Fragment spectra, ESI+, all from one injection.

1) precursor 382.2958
101.096 (Intensität 20.0) = C6H13O+ | 110.060 (Intensität 3.0) | 178.123 (Intensität 3.7) | 264.196 (Intensität 5.4) = C16H26NO2+ | 282.207 (Intensität 3.9) | 304.263 (Intensität 25.9) = C20H34NO+ loss of C2H6O3 | 332.259 (Intensität 100.0) = C21H34NO2+ loss of CH6O2 | 350.269 (Intensität 6.2) = C21H36NO3+ loss of CH4O | 364.284 (Intensität 7.4) = C22H38NO3+ loss of H2O | 382.296 (Intensität 9.9) = precursor
Interpretation: Composition C22H40NO4+; not identified further. (p = 0.99). RT 228 s.

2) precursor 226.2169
79.054 (Intensität 3.8) = C6H7+ | 81.070 (Intensität 6.7) = C6H9+ | 83.086 (Intensität 5.0) = C6H11+ | 93.070 (Intensität 5.0) = C7H9+ | 95.086 (Intensität 7.1) = C7H11+ | 97.101 (Intensität 3.2) = C7H13+ | 121.101 (Intensität 3.6) = C9H13+ | 196.206 (Intensität 19.5) = C13H26N+ loss of CH2O | 208.206 (Intensität 12.7) = C14H26N+ loss of H2O | 226.217 (Intensität 100.0) = precursor
Interpretation: Composition C14H28NO+; not identified further. (p = 1.00). RT 226 s.

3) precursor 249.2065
95.085 (Intensität 8.4) = C7H11+ | 97.101 (Intensität 15.2) = C7H13+ | 115.112 (Intensität 100.0) = C7H15O+ | 117.091 (Intensität 58.6) = C6H13O2+ | 119.086 (Intensität 10.8) = C9H11+ | 121.101 (Intensität 8.6) = C9H13+ | 133.101 (Intensität 7.0) = C10H13+ | 135.080 (Intensität 8.6) | 173.154 (Intensität 55.4) = C10H21O2+ loss of C3H8O2 | 189.164 (Intensität 10.2)
Interpretation: Ion C13H29O4+, likely [M+H]+ of C13H28O4; structure open. Likely class: Organooxygen compounds. (p = 0.96). RT 228 s.
Possible structures for C13H28O4 [M+H]+ (probability): Tri(propylene glycol) butyl ether, CCCCOCC(C)OCC(C)OCC(C)O 0.30 | 2-[2-(2-butoxypropoxy)propoxy]propan-1-ol, CCCCOC(C)COC(C)COC(C)CO 0.08 | 1-[1-(2-butoxypropoxy)propan-2-yloxy]propan-2-ol, CCCCOC(C)COCC(C)OCC(C)O 0.04 | other 0.58

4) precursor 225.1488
81.070 (Intensität 23.5) = C6H9+ | 95.086 (Intensität 7.4) = C7H11+ | 97.065 (Intensität 6.0) = C6H9O+ | 99.080 (Intensität 22.7) = C6H11O+ | 109.065 (Intensität 7.1) = C7H9O+ | 165.128 (Intensität 100.0) = C11H17O+ loss of C2H4O2 | 179.143 (Intensität 15.5) = C12H19O+ loss of CH2O2 | 197.154 (Intensität 91.1) = C12H21O2+ loss of CO | 207.138 (Intensität 7.5) = C13H19O2+ loss of H2O | 225.149 (Intensität 18.5) = precursor
Interpretation: Composition C13H21O3+; not identified further. (p = 1.00). RT 231 s.

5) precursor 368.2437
81.070 (Intensität 29.0) = C6H9+ | 130.123 (Intensität 26.0) = C7H16NO+ | 147.117 (Intensität 31.2) = C11H15+ | 165.128 (Intensität 53.1) = C11H17O+ | 193.122 (Intensität 100.0) = C12H17O2+ | 211.133 (Intensität 44.2) = C12H19O3+ | 318.207 (Intensität 26.4) = C19H28NO3+ loss of CH6O2 | 336.217 (Intensität 57.3) = C19H30NO4+ loss of CH4O | 350.234 (Intensität 41.4) = C20H32NO4+ loss of H2O | 368.243 (Intensität 78.8) = precursor
Interpretation: Composition C20H34NO5+; not identified further. (p = 0.99). RT 232 s.

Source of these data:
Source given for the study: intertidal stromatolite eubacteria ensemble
Mass spectrometer: Q Exactive
Preparation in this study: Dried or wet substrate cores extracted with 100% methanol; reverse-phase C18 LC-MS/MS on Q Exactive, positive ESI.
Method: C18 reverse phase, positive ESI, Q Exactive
Material: stromatolite substrate core
Core depth: bottom
Time: day 2
Setting: Middle of pool
Extract: methanol (100%)
Data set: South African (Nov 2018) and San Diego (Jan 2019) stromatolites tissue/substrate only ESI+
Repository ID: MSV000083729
